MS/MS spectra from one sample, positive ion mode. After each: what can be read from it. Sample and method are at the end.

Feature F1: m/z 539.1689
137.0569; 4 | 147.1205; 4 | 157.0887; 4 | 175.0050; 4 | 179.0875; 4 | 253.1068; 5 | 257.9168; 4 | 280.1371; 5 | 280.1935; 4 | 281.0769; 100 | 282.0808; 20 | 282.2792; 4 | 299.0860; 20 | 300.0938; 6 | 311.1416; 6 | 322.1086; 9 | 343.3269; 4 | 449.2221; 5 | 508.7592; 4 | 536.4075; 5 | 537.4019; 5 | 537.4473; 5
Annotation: The ion is C30H28NaO8+. Retention time: 11.4 min.

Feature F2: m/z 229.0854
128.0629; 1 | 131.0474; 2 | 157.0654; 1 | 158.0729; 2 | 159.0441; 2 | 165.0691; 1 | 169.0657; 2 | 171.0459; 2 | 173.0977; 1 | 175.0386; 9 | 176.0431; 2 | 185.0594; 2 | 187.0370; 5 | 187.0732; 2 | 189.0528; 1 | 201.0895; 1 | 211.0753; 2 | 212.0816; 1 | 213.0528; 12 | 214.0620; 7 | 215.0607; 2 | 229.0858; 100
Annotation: Peaks explained: 213.0528 C13H9O3+, 211.0753 C14H11O2+, 187.0732 C12H11O2+, 187.0370 C11H7O3+, 175.0386 C10H7O3+, 159.0441 C10H7O2+. Likely formula C14H12O3 ([M+H]+, ion C14H13O3+). Retention time: 11.5 min.
Candidates for C14H12O3 [M+H]+, with the chance of each: 19% Seselin, CC1(C)C=Cc2c(ccc3ccc(=O)oc23)O1; 11% Xanthyletin, CC1(C)C=Cc2cc3ccc(=O)oc3cc2O1; 70% none of these

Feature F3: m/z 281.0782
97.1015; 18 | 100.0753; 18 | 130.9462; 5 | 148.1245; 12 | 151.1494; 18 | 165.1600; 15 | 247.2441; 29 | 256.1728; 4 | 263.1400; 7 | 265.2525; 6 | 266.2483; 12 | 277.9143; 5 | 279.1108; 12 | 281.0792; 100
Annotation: Not annotated. Retention time: 11.3 min.

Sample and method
Organism or sample type: Citrus sinensis
MS platform: maXis 4G
Preparation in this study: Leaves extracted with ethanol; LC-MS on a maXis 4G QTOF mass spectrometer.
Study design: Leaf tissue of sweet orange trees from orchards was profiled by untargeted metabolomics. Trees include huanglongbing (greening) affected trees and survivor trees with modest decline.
Extract: ethanol
Method: maXis 4G LC-MS
Material: leaf
Dataset: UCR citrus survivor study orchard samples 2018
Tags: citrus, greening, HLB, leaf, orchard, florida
